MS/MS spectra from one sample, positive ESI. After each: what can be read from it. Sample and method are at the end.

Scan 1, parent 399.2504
(199.0728 100) [C6H16O5P+]
(299.1613 21) [C12H28O6P+]
(143.0102 20) [C2H8O5P+]
(101.0957 13) [C6H13O+]
(98.9838 11) [H4O4P+]
(124.9996 7) [C2H6O4P+]
(243.0992 4) [C8H20O6P+]
(225.0892 2) [C8H18O5P+]
-> Formula C18H39O7P, ion [M+H]+. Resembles Tri(butoxyethyl)phosphate (CCCCOCCOP(=O)(OCCOCCCC)OCCOCCCC) but not peak for peak; possibly an isomer. Belongs to Organic phosphoric acids and derivatives. Elutes at 13.1 min.

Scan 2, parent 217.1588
(217.1585 100) [C15H21O+ (precursor)]
(95.0852 13) [C7H11+]
(161.0961 10) [C11H13O+ (C4H8 lost)]
(175.1117 10) [C12H15O+ (C3H6 lost)]
(135.0803 8) [C9H11O+ (C6H10 lost)]
(155.0702 8)
(189.1637 6) [C14H21+ (CO lost)]
(173.0809 5)
(147.0804 4) [C10H11O+ (C5H10 lost)]
(133.1013 3) [C10H13+ (C5H8O lost)]
(199.1483 3) [C15H19+ (H2O lost)]
(189.1270 3) [C13H17O+ (C2H4 lost)]
(189.0909 3)
(111.0439 2)
(147.1167 2) [C11H15+ (C4H6O lost)]
(175.1479 2) [C13H19+ (C2H2O lost)]
(119.0853 2) [C9H11+ (C6H10O lost)]
(159.1165 1) [C12H15+ (C3H6O lost)]
(149.0957 1) [C10H13O+ (C5H8 lost)]
(161.1319 1) [C12H17+ (C3H4O lost)]
(133.0650 1) [C9H9O+ (C6H12 lost)]
(157.1014 1) [C12H13+ (C3H8O lost)]
-> The ion is C15H21O+. Elutes at 13.3 min.

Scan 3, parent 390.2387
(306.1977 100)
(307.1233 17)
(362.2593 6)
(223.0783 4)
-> Unassigned. Elutes at 13.4 min.

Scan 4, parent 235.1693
(235.1691 100) [C15H23O2+ (precursor)]
(165.0909 24) [C10H13O2+ (C5H10 lost)]
(151.0752 24) [C9H11O2+ (C6H12 lost)]
(179.1065 20) [C11H15O2+ (C4H8 lost)]
(137.0596 11) [C8H9O2+ (C7H14 lost)]
(217.1585 11) [C15H21O+ (H2O lost)]
(193.1222 9) [C12H17O2+ (C3H6 lost)]
(207.1742 9) [C14H23O+ (CO lost)]
(123.0438 7) [C7H7O2+]
(161.0960 7) [C11H13O+ (C4H10O lost)]
(97.1008 6) [C7H13+]
(147.0804 5) [C10H11O+ (C5H12O lost)]
(175.1117 5) [C12H15O+ (C3H8O lost)]
(128.9534 4)
(189.1638 4) [C14H21+ (CH2O2 lost)]
(133.1010 3) [C10H13+]
(111.1165 2) [C8H15+]
(139.0753 2) [C8H11O2+ (C7H12 lost)]
(125.0595 2) [C7H9O2+]
(119.0855 2) [C9H11+]
(193.1582 2) [C13H21O+ (C2H2O lost)]
(147.1168 2) [C11H15+ (C4H8O2 lost)]
-> The ion is C15H23O2+. Elutes at 13.7 min.

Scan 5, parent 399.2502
(199.0729 100) [C6H16O5P+]
(143.0103 20) [C2H8O5P+]
(299.1616 19) [C12H28O6P+ (*OP(=O)(OCCOCCCC)OCCOCCCC)]
(101.0958 15) [C6H13O+ (*CCOCCCC)]
(98.9838 9) [H4O4P+]
(399.2450 8)
(124.9998 5) [C2H6O4P+]
(243.0992 4) [C8H20O6P+]
-> C18H39O7P, seen as [M+H]+. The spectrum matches Tri(butoxyethyl)phosphate, CCCCOCCOP(=O)(OCCOCCCC)OCCOCCCC (MSI level 2). Elutes at 14.2 min.

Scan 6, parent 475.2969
(307.1093 100) [C16H20O4P+]
(363.1716 89) [C20H28O4P+]
(251.0466 40) [C12H12O4P+]
(128.9532 3)
(419.2274 3)
(362.2324 3)
(363.2225 2)
-> C28H44O4P+; most likely C28H43O4P as [M+H]+. No structure assigned. Likely class: Organic phosphoric acids and derivatives. Elutes at 15.9 min.
Possible structures for C28H43O4P [M+H]+ (probability): 0.35 bis(2,4-ditert-butylphenyl) hydrogen phosphate, CC(C)(C)c1ccc(OP(=O)(O)Oc2ccc(C(C)(C)C)cc2C(C)(C)C)c(C(C)(C)C)c1; 0.65 other

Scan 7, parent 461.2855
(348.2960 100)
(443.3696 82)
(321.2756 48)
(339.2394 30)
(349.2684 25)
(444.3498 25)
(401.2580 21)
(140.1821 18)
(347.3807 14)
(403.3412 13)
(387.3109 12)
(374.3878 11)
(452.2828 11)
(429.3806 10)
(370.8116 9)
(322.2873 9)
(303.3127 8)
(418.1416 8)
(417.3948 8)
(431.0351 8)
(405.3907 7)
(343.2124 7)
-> Not annotated. Elutes at 16.4 min.

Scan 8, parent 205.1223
(205.1221 100) [C13H17O2+ (precursor)]
(177.1273 13) [C12H17O+ (CO lost)]
(177.0910 6) [C11H13O2+ (C2H4 lost)]
(135.0804 4) [C9H11O+ (C4H6O lost)]
(149.0960 2) [C10H13O+ (C3H4O lost)]
(163.1120 1) [C11H15O+ (C2H2O lost)]
(187.9241 1)
(107.0488 1) [C7H7O+ (C6H10O lost)]
(149.1318 1)
-> The ion is C13H17O2+. Elutes at 16.5 min.

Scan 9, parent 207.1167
(207.1166 100) [C16H15+ (precursor)]
(129.0697 55) [C10H9+ (C6H6 lost)]
(91.0538 13) [C7H7+]
(179.0854 6) [C14H11+ (C2H4 lost)]
(178.0775 5)
-> The ion is C16H15+. Elutes at 17.3 min.

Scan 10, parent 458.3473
(121.0646 100) [C8H9O+]
(165.0911 73) [C10H13O2+]
(133.0857 64)
(247.2057 43) [C17H27O+]
(291.2328 32)
(315.1799 22) [C16H27O6+]
(147.0803 17) [C10H11O+]
(209.1167 16) [C12H17O3+]
(163.1106 8) [C11H15O+]
(177.1122 8)
(263.8344 6)
(128.9531 6)
(109.0999 5)
(293.8141 5)
(415.0144 5)
(230.9604 4)
(237.1254 4)
(209.0622 4)
(287.0612 4)
(443.0482 4)
(116.8473 4)
(311.1352 4)
-> C25H48NO6+; most likely C25H44O6 as [M+NH4]+. No structure assigned. Likely class: Benzene and substituted derivatives. Elutes at 17.5 min.
Possible structures for C25H44O6 [M+NH4]+ (probability): 0.43 CCCCCCC(C)(C)c1ccc(OCCOCCOCCOCCOCCO)cc1; 0.11 CCCCCCCCCc1ccc(OCCOCCOCCOCCOCCO)cc1; 0.04 CCCCCC(C)(CC)c1ccc(OCCOCCOCCOCCOCCO)cc1; 0.04 CCC(C)CCC(CC)c1ccc(OCCOCCOCCOCCOCCO)cc1; 0.38 other

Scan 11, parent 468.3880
(133.0857 100)
(177.1118 28)
(283.1750 24) [C12H27O7+]
(451.3589 9)
(195.1229 8) [C8H19O5+]
(257.2477 5) [C16H33O2+]
(117.0906 5) [C6H13O2+]
(128.9541 4)
(239.1491 3)
(140.1432 3)
(201.9873 3)
(167.9688 3)
(208.1425 3)
(245.0314 2)
(151.0963 2)
(143.0266 2)
(301.2776 2)
-> C24H54NO7+; most likely C24H50O7 as [M+NH4]+. No structure assigned. Likely class: Organooxygen compounds. Elutes at 18.3 min.
Possible structures for C24H50O7 [M+NH4]+ (probability): 0.30 Hexaethylene glycol monododecyl ether, CCCCCCCCCCCCOCCOCCOCCOCCOCCOCCO; 0.07 CCCCCCCCCCC(C)OCCOCCOCCOCCOCCOCCO (in silico); 0.07 CC(C)CC(C)CC(CC(C)C)OCCOCCOCCOCCOCCOCCO; 0.56 other

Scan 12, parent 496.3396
(184.0734 100) [C5H15NO4P+]
(104.1068 40) [C5H14NO+]
(496.3400 26) [C24H51NO7P+ (precursor)]
(478.3294 11) [C24H49NO6P+ (H2O lost)]
(313.2738 4)
(258.1103 3)
-> Lipid: LPC 16:0 (C24H50NO7P, [M+H]+). Elutes at 19.8 min.

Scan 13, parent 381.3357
(363.3255 100) [C24H43O2+ (H2O lost)]
(109.1010 47) [C8H13+]
(123.1168 31) [C9H15+]
(151.1481 26) [C11H19+]
(345.3152 20) [C24H41O+ (2 H2O lost)]
(191.1795 19) [C14H23+]
(95.0852 16) [C7H11+]
(137.1326 15) [C10H17+]
(149.1326 13) [C11H17+]
(163.1481 12) [C12H19+]
(97.1009 11) [C7H13+]
(111.1167 11) [C8H15+]
(111.0802 9) [C7H11O+]
(121.1008 8) [C9H13+]
(221.1901 8) [C15H25O+]
(137.0962 8) [C9H13O+]
(177.1641 7) [C13H21+]
(165.1637 7) [C12H21+]
(135.1168 7) [C10H15+]
(205.1950 7) [C15H25+]
(139.1118 6) [C9H15O+]
(127.1116 6) [C8H15O+]
-> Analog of FA 22:1; mass difference +42.0106, +C2H2O. 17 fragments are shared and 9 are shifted. So [M+H]+ of C24H44O3. The link is tentative. Elutes at 20.8 min.

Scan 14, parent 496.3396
(184.0732 100) [C5H15NO4P+]
(104.1067 43) [C5H14NO+]
(496.3394 25) [C24H51NO7P+ (precursor)]
(478.3290 11) [C24H49NO6P+ (H2O lost)]
(313.2737 3)
(258.1101 3)
-> Level 3: LPC 16:0 | C24H50NO7P | [M+H]+. Elutes at 20.8 min.

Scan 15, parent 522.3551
(184.0733 100) [C5H15NO4P+]
(104.1068 43) [C5H14NO+]
(522.3555 25) [C26H53NO7P+ (precursor)]
(504.3448 11) [C26H51NO6P+ (H2O lost)]
(339.2893 3)
(258.1102 3)
-> Fragments are those of a lysophosphatidylcholine. Mass fits LPC 18:1, C26H52NO7P, as [M+H]+. Elutes at 21.0 min.

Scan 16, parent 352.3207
(335.2942 100) [C22H39O2+ (NH3 lost)]
(142.1590 46) [C9H20N+]
(352.3232 39) [C22H42NO2+ (precursor)]
(95.0852 34) [C7H11+]
(109.1010 29) [C8H13+]
(317.2828 18) [C22H37O+ (H2O + NH3 lost)]
(123.1167 18) [C9H15+]
(210.1852 10) [C13H24NO+]
(121.1010 8) [C9H13+]
(156.1746 8) [C10H22N+]
(128.1432 8) [C8H18N+]
(137.1325 7) [C10H17+]
(209.1537 7) [C13H21O2+]
(127.1117 7) [C8H15O+]
(307.2998 6) [C21H39O+ (CH3NO lost)]
(163.1483 6) [C12H19+]
(97.1008 6) [C7H13+]
(334.3105 6) [C22H40NO+ (H2O lost)]
(173.1324 5) [C13H17+]
(135.1167 5) [C10H15+]
(289.2889 5) [C21H37+ (CH5NO2 lost)]
(149.1325 5) [C11H17+]
-> The ion is C22H42NO2+. Elutes at 21.1 min.

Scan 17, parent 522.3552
(184.0731 100) [C5H15NO4P+]
(104.1067 39) [C5H14NO+]
(522.3547 19) [C26H53NO7P+ (precursor)]
(504.3440 10) [C26H51NO6P+ (H2O lost)]
(339.2887 3)
-> Lipid: LPC 18:1 (C26H52NO7P, [M+H]+). Elutes at 22.0 min.

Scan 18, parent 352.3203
(335.2940 100) [C22H39O2+ (NH3 lost)]
(352.3193 30) [C22H42NO2+ (precursor)]
(95.0852 26) [C7H11+]
(317.2840 25) [C22H37O+ (H2O + NH3 lost)]
(109.1011 19) [C8H13+]
(307.2992 17) [C21H39O+ (CH3NO lost)]
(123.1168 13) [C9H15+]
(135.1169 7) [C10H15+]
(137.1324 7) [C10H17+]
(149.1324 7) [C11H17+]
(97.1008 7) [C7H13+]
(161.1328 6) [C12H17+]
(209.1532 6) [C13H21O2+]
(121.1014 5) [C9H13+]
(167.1431 5) [C11H19O+]
(223.1699 5) [C14H23O2+]
(151.1479 5) [C11H19+]
(299.2720 4) [C22H35+ (2 H2O + NH3 lost)]
(212.1653 4)
(195.1749 4)
(195.1380 4)
(163.1483 3)
-> The ion is C22H42NO2+. Elutes at 22.2 min.

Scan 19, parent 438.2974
(266.2840 100) [C18H36N+]
(284.2943 38) [C18H38NO+]
(438.2970 19) [C21H45NO6P+ (precursor)]
(420.2868 18) [C21H43NO5P+ (H2O lost)]
(364.2605 12) [C18H39NO4P+ (C3H6O2 lost)]
(155.0104 3) [C3H8O5P+]
-> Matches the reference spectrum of LPE O-16:1: C21H44NO6P, ion [M+H]+. Class: ether lysophosphatidylethanolamine. Elutes at 22.4 min.

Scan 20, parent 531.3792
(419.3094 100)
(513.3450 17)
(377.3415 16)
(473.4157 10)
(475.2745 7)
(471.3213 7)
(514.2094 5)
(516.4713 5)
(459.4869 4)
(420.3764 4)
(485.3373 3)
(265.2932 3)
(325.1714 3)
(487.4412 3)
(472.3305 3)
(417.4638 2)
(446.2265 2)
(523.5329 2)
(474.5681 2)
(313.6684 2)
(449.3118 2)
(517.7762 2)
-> No confident match or formula. Elutes at 24.5 min.

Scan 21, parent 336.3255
(319.2991 100) [C22H39O+ (NH3 lost)]
(336.3258 97) [C22H42NO+ (precursor)]
(301.2888 56) [C22H37+ (H2O + NH3 lost)]
(95.0851 18) [C7H11+]
(109.1009 18) [C8H13+]
(123.1166 14) [C9H15+]
(135.1168 12) [C10H15+]
(97.1007 11) [C7H13+]
(121.1008 10) [C9H13+]
(137.1324 9) [C10H17+]
(149.1323 9) [C11H17+]
(114.0913 9) [C6H12NO+]
(128.1067 8) [C7H14NO+]
(111.1166 8) [C8H15+]
(142.1223 8) [C8H16NO+]
(161.1326 7) [C12H17+]
(184.1690 7) [C11H22NO+]
(156.1382 6) [C9H18NO+]
(219.2106 6) [C16H27+]
(189.1638 6)
(133.1012 6) [C10H13+]
(205.1953 6) [C15H25+]
-> The ion is C22H42NO+. Elutes at 24.6 min.

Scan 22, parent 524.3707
(184.0732 100) [C5H15NO4P+]
(104.1067 40) [C5H14NO+]
(524.3706 27) [C26H55NO7P+ (precursor)]
(506.3599 12) [C26H53NO6P+ (H2O lost)]
(341.3049 3)
(258.1100 3)
-> [M+H]+ of LPC 18:0, C26H54NO7P (rule-based lipid annotation). Elutes at 24.7 min.

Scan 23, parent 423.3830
(405.3722 100) [C27H49O2+ (H2O lost)]
(109.1009 52) [C8H13+]
(123.1166 37) [C9H15+]
(151.1480 35) [C11H19+]
(95.0851 23) [C7H11+]
(387.3615 22) [C27H47O+ (2 H2O lost)]
(137.1324 21) [C10H17+]
(163.1481 17) [C12H19+]
(97.1008 16) [C7H13+]
(111.1166 15) [C8H15+]
(111.0802 14) [C7H11O+]
(191.1791 11) [C14H23+]
(149.1322 11) [C11H17+]
(378.2653 11)
(139.1117 10) [C9H15O+]
(177.1639 10) [C13H21+]
(165.1638 9) [C12H21+]
(137.0958 9) [C9H13O+]
(205.1950 9) [C15H25+]
(125.1322 7) [C9H17+]
(121.1010 7) [C9H13+]
(233.2264 6) [C17H29+]
-> The ion is C27H51O3+. Elutes at 25.5 min.

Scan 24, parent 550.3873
(184.0732 100) [C5H15NO4P+]
(104.1067 44) [C5H14NO+]
(550.3857 23) [C28H57NO7P+ (precursor)]
(532.3750 11) [C28H55NO6P+ (H2O lost)]
(258.1091 3)
(367.3206 3)
-> lysophosphatidylcholine; LPC 20:1; C28H56NO7P; [M+H]+. The chain is known only by its carbons and double bonds. Elutes at 25.5 min.

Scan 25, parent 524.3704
(184.0732 100) [C5H15NO4P+]
(104.1067 42) [C5H14NO+]
(524.3706 28) [C26H55NO7P+ (precursor)]
(506.3598 13) [C26H53NO6P+ (H2O lost)]
(341.3047 3)
(258.1100 3)
-> LPC 18:0, C26H54NO7P, [M+H]+; lysophosphatidylcholine by its class-specific fragments. Elutes at 25.8 min.

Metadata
Sample origin: Homo sapiens
Instrument: LTQ Orbitrap Velos
Study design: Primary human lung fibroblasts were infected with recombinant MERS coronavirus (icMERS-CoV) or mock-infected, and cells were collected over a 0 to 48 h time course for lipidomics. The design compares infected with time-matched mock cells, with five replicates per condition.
Sample: treatment: mock infection (no virus); method: lipidomics LC-MS/MS, positive mode, HSS T3, LTQ Orbitrap Velos; material: primary lung fibroblasts; time: 0 h
Dataset: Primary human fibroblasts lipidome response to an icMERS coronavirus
